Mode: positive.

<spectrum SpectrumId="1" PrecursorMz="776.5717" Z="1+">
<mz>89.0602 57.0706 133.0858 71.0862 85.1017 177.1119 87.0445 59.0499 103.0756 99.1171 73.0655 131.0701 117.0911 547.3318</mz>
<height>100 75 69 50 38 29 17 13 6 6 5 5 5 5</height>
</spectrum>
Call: C38H82NO14+; most likely C38H78O14 as [M+NH4]+. No structure assigned. Likely class: Organooxygen compounds. (p = 0.92). Energy setting: 27.5.
Chance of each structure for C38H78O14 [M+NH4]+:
- CCCCCCCCCCCCOCCOCCOCCOCCOCCOCCOCCOCCOCCOCCOCCOCCOCCO (0.47)
- other (0.53)
Annotated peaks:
- m/z 547.3318 C24H51O13+
- m/z 177.1119 C8H17O4+
- m/z 133.0858 C6H13O3+
- m/z 131.0701 C6H11O3+
- m/z 117.0911 C6H13O2+
- m/z 103.0756 C5H11O2+
- m/z 99.1171 C7H15+
- m/z 89.0602 C4H9O2+
- m/z 87.0445 C4H7O2+
- m/z 85.1017 C6H13+
- m/z 73.0655 C4H9O+
- m/z 71.0862 C5H11+
- m/z 59.0499 C3H7O+
- m/z 57.0706 C4H9+

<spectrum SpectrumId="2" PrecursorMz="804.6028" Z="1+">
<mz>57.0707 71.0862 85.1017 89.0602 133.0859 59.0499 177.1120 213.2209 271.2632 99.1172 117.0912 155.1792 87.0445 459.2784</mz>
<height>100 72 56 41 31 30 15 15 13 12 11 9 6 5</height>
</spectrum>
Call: C40H86NO14+; most likely C40H82O14 as [M+NH4]+. No structure assigned. Likely class: Organooxygen compounds. (p = 0.92). Energy setting: 27.5.
Chance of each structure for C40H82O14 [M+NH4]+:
- CCCCCCCCCCCCCCOCCOCCOCCOCCOCCOCCOCCOCCOCCOCCOCCOCCOCCO (0.51)
- other (0.49)
Annotated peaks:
- m/z 271.2632 C17H35O2+
- m/z 213.2209 C14H29O+
- m/z 177.1120 C8H17O4+
- m/z 155.1792 C11H23+
- m/z 133.0859 C6H13O3+
- m/z 117.0912 C6H13O2+
- m/z 99.1172 C7H15+
- m/z 89.0602 C4H9O2+
- m/z 87.0445 C4H7O2+
- m/z 85.1017 C6H13+
- m/z 71.0862 C5H11+
- m/z 59.0499 C3H7O+
- m/z 57.0707 C4H9+

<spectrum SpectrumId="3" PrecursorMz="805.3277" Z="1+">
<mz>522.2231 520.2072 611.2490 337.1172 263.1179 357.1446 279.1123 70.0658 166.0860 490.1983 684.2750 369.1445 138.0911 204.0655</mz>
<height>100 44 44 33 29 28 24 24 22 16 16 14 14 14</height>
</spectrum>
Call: C41H49N4O13+; most likely C41H48N4O13 as [M+H]+. No structure assigned. Likely class: Tetrapyrroles and derivatives. (p = 0.91). Energy setting: 27.5.
Annotated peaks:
- m/z 684.2750 C34H42N3O12+
- m/z 522.2231 C28H32N3O7+
- m/z 520.2072 C28H30N3O7+
- m/z 490.1983 C27H28N3O6+
- m/z 369.1445 C20H21N2O5+
- m/z 357.1446 C19H21N2O5+
- m/z 337.1172 C16H19NO7+•
- m/z 279.1123 C17H15N2O2+
- m/z 263.1179 C17H15N2O+
- m/z 204.0655 C11H10NO3+
- m/z 166.0860 C9H12NO2+
- m/z 138.0911 C8H12NO+
- m/z 70.0658 C4H8N+

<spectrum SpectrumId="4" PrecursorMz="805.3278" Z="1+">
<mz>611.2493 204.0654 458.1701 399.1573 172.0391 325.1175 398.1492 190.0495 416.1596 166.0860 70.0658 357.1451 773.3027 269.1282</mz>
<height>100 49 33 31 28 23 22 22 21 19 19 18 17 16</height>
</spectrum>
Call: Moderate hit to Ep-PxB-5, [nH]1c(C=C2NC(=O)C(C=C)=C2C)c(C)c(CCC(=O)O)c1C1c2[nH]c(Cc3[nH]c(C=O)c(C)c3CCOC3OC(CO)C(O)C(O)C3O)c(C)c2C(=O)C1C(=O)OC; C41H48N4O13 as [M+H]+. The formula is firmer than the structure. Energy setting: 27.5.
Annotated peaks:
- m/z 773.3027 C40H45N4O12+
- m/z 458.1701 C26H24N3O5+
- m/z 416.1596 C24H22N3O4+
- m/z 399.1573 C24H21N3O3+•
- m/z 398.1492 C24H20N3O3+
- m/z 357.1451 C19H21N2O5+
- m/z 269.1282 C16H17N2O2+
- m/z 204.0654 C11H10NO3+
- m/z 190.0495 C10H8NO3+
- m/z 166.0860 C9H12NO2+

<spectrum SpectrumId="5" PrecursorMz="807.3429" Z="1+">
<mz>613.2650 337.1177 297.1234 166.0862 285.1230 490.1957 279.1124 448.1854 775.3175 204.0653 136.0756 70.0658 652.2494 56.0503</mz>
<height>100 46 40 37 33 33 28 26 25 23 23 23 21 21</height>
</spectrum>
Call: C41H51N4O13+; most likely C41H50N4O13 as [M+H]+. No structure assigned. Likely class: Tetrapyrroles and derivatives. (p = 0.97). Energy setting: 27.5.
Chance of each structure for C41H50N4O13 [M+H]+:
- C=CC1=C(C)C(Cc2[nH]c(C3c4[nH]c(Cc5[nH]c(C=O)c(C)c5CCOC5OC(CO)C(O)C(O)C5O)c(C)c4C(=O)C3C(=O)OC)c(CCC(=O)O)c2C)NC1=O (0.47)
- other (0.53)
Annotated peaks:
- m/z 775.3175 C40H47N4O12+
- m/z 652.2494 C33H38N3O11+
- m/z 490.1957 C24H30N2O9+•
- m/z 448.1854 C22H28N2O8+•
- m/z 337.1177 C19H17N2O4+
- m/z 297.1234 C17H17N2O3+
- m/z 285.1230 C16H17N2O3+
- m/z 279.1124 C17H15N2O2+
- m/z 204.0653 C11H10NO3+
- m/z 166.0862 C9H12NO2+
- m/z 136.0756 C8H10NO+
- m/z 70.0658 C4H8N+
- m/z 56.0503 C3H6N+

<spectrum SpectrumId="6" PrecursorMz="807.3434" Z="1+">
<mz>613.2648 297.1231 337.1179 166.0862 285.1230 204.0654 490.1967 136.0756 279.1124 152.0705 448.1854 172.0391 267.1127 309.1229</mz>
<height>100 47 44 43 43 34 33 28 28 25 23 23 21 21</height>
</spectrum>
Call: C41H51N4O13+; most likely C41H50N4O13 as [M+H]+. No structure assigned. (p = 0.98). Energy setting: 27.5.
Chance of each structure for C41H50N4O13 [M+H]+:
- C=CC1=C(C)C(Cc2[nH]c(C3c4[nH]c(Cc5[nH]c(C=O)c(C)c5CCOC5OC(CO)C(O)C(O)C5O)c(C)c4C(=O)C3C(=O)OC)c(CCC(=O)O)c2C)NC1=O (0.47)
- other (0.53)
Annotated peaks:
- m/z 490.1967 C27H28N3O6+
- m/z 448.1854 C22H28N2O8+•
- m/z 337.1179 C19H17N2O4+
- m/z 309.1229 C18H17N2O3+
- m/z 297.1231 C17H17N2O3+
- m/z 285.1230 C16H17N2O3+
- m/z 279.1124 C17H15N2O2+
- m/z 267.1127 C16H15N2O2+
- m/z 204.0654 C11H10NO3+
- m/z 172.0391 C10H6NO2+
- m/z 166.0862 C9H12NO2+
- m/z 152.0705 C8H10NO2+
- m/z 136.0756 C8H10NO+

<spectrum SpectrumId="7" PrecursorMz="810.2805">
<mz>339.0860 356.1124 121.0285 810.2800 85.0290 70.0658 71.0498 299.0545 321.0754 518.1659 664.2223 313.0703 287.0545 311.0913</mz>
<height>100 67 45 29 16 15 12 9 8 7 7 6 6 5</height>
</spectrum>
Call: Not annotated. Energy setting: 27.5.

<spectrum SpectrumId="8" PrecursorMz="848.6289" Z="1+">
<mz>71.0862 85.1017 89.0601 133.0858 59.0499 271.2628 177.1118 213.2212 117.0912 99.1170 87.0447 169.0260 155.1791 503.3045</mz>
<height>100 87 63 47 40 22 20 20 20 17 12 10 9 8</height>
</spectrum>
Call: C42H90NO15+; most likely C42H86O15 as [M+NH4]+. No structure assigned. Likely class: Organooxygen compounds. (p = 0.95). Energy setting: 27.5.
Chance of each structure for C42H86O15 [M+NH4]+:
- CCCCCCCCCCCOCC(C)OCC(C)OCC(C)OCCOCCOCCOCCOCCOCCOCCOCCOCCOCCOCCO (in silico) (0.15)
- CCCCCCCCCCCCCCOCCOCCOCCOCCOCCOCCOCCOCCOCCOCCOCCOCCOCCOCCO (0.06)
- other (0.79)
Annotated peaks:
- m/z 271.2628 C17H35O2+
- m/z 213.2212 C14H29O+
- m/z 177.1118 C8H17O4+
- m/z 155.1791 C11H23+
- m/z 133.0858 C6H13O3+
- m/z 117.0912 C6H13O2+
- m/z 99.1170 C7H15+
- m/z 89.0601 C4H9O2+
- m/z 87.0447 C4H7O2+
- m/z 85.1017 C6H13+
- m/z 71.0862 C5H11+
- m/z 59.0499 C3H7O+

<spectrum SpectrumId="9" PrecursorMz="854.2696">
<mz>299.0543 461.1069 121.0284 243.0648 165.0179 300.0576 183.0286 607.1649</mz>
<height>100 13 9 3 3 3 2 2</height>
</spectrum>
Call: No confident match or formula. Energy setting: 27.5.

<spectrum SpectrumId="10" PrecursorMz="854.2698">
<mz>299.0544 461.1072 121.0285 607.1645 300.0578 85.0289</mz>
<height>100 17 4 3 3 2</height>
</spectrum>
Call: No annotation. Energy setting: 27.5.

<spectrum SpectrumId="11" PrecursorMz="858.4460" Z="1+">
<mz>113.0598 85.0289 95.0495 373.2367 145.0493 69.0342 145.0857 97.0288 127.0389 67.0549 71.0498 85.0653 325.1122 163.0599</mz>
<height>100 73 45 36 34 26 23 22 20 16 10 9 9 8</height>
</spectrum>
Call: Composition C42H68NO17+; not identified further. (p = 1.00). Energy setting: 27.5.
Annotated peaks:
- m/z 373.2367 C23H33O4+
- m/z 325.1122 C12H21O10+
- m/z 163.0599 C6H11O5+
- m/z 145.0857 C7H13O3+
- m/z 145.0493 C6H9O4+
- m/z 127.0389 C6H7O3+
- m/z 113.0598 C6H9O2+
- m/z 97.0288 C5H5O2+
- m/z 95.0495 C6H7O+
- m/z 85.0653 C5H9O+
- m/z 85.0289 C4H5O2+
- m/z 71.0498 C4H7O+
- m/z 69.0342 C4H5O+
- m/z 67.0549 C5H7+

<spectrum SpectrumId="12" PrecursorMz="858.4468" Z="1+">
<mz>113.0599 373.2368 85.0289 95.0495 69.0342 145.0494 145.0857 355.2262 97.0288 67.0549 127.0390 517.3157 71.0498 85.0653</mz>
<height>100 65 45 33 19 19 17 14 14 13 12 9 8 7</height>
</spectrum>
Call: C42H64O17, [M+NH4]+, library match (level 2). SMILES COC1CC(OC2CCC3(C)C(CCC45CCC(C6=CC(=O)OC6)C(C)(CCC43)C5=O)C2)OC(C)C1OC1OC(COC2OC(CO)C(O)C(O)C2O)C(O)C(O)C1O Isomers are not excluded. Belongs to Organic oxygen compounds / Organooxygen compounds. Energy setting: 27.5.
Annotated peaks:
- m/z 373.2368 C23H33O4+
- m/z 355.2262 C23H31O3+
- m/z 145.0857 C7H13O3+
- m/z 145.0494 C6H9O4+
- m/z 127.0390 C6H7O3+
- m/z 113.0599 C6H9O2+
- m/z 97.0288 C5H5O2+
- m/z 95.0495 C6H7O+
- m/z 85.0653 C5H9O+
- m/z 85.0289 C4H5O2+
- m/z 71.0498 C4H7O+
- m/z 69.0342 C4H5O+
- m/z 67.0549 C5H7+

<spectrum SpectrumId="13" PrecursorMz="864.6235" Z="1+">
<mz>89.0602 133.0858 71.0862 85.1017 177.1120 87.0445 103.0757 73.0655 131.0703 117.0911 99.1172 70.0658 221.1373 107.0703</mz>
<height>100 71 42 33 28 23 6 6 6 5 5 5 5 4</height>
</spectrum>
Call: C42H90NO16+; most likely C42H86O16 as [M+NH4]+. No structure assigned. Likely class: Organooxygen compounds. (p = 0.91). Energy setting: 27.5.
Chance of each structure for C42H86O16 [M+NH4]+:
- CCCCCCCCCCCCOCCOCCOCCOCCOCCOCCOCCOCCOCCOCCOCCOCCOCCOCCOCCO (0.30)
- other (0.70)
Annotated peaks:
- m/z 177.1120 C8H17O4+
- m/z 133.0858 C6H13O3+
- m/z 131.0703 C6H11O3+
- m/z 117.0911 C6H13O2+
- m/z 107.0703 C4H11O3+
- m/z 103.0757 C5H11O2+
- m/z 99.1172 C7H15+
- m/z 89.0602 C4H9O2+
- m/z 87.0445 C4H7O2+
- m/z 85.1017 C6H13+
- m/z 73.0655 C4H9O+
- m/z 71.0862 C5H11+

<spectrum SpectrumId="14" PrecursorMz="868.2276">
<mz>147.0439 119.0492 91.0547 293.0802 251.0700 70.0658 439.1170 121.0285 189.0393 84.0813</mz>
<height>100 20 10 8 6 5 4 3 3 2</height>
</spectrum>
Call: No annotation. Energy setting: 27.5.

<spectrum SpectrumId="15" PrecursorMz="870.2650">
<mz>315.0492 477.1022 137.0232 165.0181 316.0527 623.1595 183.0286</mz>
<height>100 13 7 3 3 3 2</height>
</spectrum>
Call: Unknown. Energy setting: 27.5.

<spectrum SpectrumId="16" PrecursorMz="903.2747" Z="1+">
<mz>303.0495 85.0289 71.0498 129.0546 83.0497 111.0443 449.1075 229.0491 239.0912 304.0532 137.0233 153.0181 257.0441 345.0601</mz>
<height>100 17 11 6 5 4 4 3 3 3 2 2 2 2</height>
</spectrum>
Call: CC1OC(OCC2OC(Oc3c(-c4ccc(O)cc4)oc4cc(OC5OC(CO)C(O)C(O)C5OC5OC(C)C(O)C(O)C5O)cc(O)c4c3=O)C(O)C(O)C2O)C(O)C(O)C1O or a close isomer (C39H50O24, [M+H]+). Likely class: Flavonoids. (p = 0.93). Energy setting: 27.5.
Annotated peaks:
- m/z 303.0495 C15H11O7+
- m/z 129.0546 C6H9O3+
- m/z 111.0443 C6H7O2+
- m/z 85.0289 C4H5O2+
- m/z 83.0497 C5H7O+
- m/z 71.0498 C4H7O+

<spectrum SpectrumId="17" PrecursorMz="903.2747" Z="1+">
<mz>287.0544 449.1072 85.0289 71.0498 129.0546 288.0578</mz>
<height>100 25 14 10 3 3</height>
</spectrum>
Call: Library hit: CC1OC(OCC2OC(Oc3c(-c4ccc(O)cc4)oc4cc(OC5OC(CO)C(O)C(O)C5OC5OC(C)C(O)C(O)C5O)cc(O)c4c3=O)C(O)C(O)C2O)C(O)C(O)C1O; C39H50O24; [M+H]+. A positional isomer or stereoisomer could give the same spectrum. Energy setting: 27.5.
Annotated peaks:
- m/z 449.1072 C21H21O11+
- m/z 287.0544 C15H11O6+
- m/z 129.0546 C6H9O3+
- m/z 85.0289 C4H5O2+
- m/z 71.0498 C4H7O+

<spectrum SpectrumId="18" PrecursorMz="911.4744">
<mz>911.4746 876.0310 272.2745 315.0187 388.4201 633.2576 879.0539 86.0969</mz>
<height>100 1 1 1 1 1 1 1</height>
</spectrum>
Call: Unassigned. Energy setting: 27.5.

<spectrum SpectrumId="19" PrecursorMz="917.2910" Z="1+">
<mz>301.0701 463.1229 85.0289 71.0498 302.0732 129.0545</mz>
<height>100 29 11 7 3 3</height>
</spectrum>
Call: Level 3: related to the [M+H]+ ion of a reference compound, CC1OC(OCC2OC(Oc3c(-c4ccc(O)cc4)oc4cc(OC5OC(CO)C(O)C(O)C5OC5OC(C)C(O)C(O)C5O)cc(O)c4c3=O)C(O)C(O)C2O)C(O)C(O)C1O, with +CH2 (+14.0157 Da). (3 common, 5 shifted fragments) Ion C40H53O24+, neutral C40H52O24. Reads as one more CH2 (methylated form or homolog). Energy setting: 27.5.
Annotated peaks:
- m/z 463.1229 C22H23O11+
- m/z 301.0701 C16H13O6+
- m/z 129.0545 C6H9O3+
- m/z 85.0289 C4H5O2+
- m/z 71.0498 C4H7O+

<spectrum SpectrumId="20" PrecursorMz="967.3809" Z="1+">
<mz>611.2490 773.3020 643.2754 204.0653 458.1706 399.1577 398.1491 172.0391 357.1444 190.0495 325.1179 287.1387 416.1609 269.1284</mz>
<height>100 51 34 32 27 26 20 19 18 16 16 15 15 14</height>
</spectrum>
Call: C47H59N4O18+; most likely C47H58N4O18 as [M+H]+. No structure assigned. Likely class: Tetrapyrroles and derivatives. (p = 0.99). Energy setting: 27.5.
Annotated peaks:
- m/z 458.1706 C26H24N3O5+
- m/z 416.1609 C24H22N3O4+
- m/z 399.1577 C24H21N3O3+•
- m/z 398.1491 C24H20N3O3+
- m/z 357.1444 C19H21N2O5+
- m/z 325.1179 C18H17N2O4+
- m/z 287.1387 C16H19N2O3+
- m/z 269.1284 C16H17N2O2+
- m/z 204.0653 C11H10NO3+
- m/z 190.0495 C10H8NO3+
- m/z 172.0391 C10H6NO2+

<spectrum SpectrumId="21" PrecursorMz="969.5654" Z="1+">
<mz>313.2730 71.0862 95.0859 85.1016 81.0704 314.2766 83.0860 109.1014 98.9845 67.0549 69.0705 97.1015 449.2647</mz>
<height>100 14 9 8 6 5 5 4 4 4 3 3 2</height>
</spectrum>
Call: Composition C44H91O18P2+; not identified further. (p = 0.92). Energy setting: 27.5.
Annotated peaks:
- m/z 313.2730 C19H37O3+
- m/z 109.1014 C8H13+
- m/z 98.9845 H4O4P+
- m/z 95.0859 C7H11+
- m/z 85.1016 C6H13+
- m/z 83.0860 C6H11+
- m/z 81.0704 C6H9+
- m/z 71.0862 C5H11+

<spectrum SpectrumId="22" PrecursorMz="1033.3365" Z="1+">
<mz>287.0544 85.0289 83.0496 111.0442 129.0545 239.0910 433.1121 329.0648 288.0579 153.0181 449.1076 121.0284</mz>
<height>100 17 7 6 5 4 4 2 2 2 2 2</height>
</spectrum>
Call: Composition C45H61O27+; not identified further. (p = 0.94). Energy setting: 27.5.
Annotated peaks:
- m/z 287.0544 C15H11O6+
- m/z 129.0545 C6H9O3+
- m/z 111.0442 C6H7O2+
- m/z 85.0289 C4H5O2+
- m/z 83.0496 C5H7O+

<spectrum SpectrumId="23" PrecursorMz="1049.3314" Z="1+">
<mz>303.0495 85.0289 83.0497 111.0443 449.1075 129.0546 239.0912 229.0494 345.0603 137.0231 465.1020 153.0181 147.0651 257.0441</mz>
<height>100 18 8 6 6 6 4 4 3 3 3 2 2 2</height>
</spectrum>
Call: Composition C45H61O28+; not identified further. Likely class: Flavonoids. (p = 0.98). Energy setting: 27.5.
Annotated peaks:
- m/z 449.1075 C21H21O11+
- m/z 303.0495 C15H11O7+
- m/z 129.0546 C6H9O3+
- m/z 111.0443 C6H7O2+
- m/z 85.0289 C4H5O2+
- m/z 83.0497 C5H7O+

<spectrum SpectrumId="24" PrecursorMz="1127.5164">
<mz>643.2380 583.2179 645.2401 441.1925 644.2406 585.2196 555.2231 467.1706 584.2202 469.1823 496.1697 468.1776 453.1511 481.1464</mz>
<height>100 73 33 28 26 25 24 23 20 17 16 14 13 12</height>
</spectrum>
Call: No confident match or formula. Energy setting: 27.5.

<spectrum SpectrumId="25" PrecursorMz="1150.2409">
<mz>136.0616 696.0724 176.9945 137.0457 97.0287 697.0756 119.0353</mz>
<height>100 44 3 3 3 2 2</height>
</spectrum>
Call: Unassigned. Energy setting: 27.5.

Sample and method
Organism listed for the study: Polygonatum cyrtonema
MS platform: Q Exactive
Title: Reference metabolome of Polygonatum cyrtonema, several tissues, redundant spectra removed
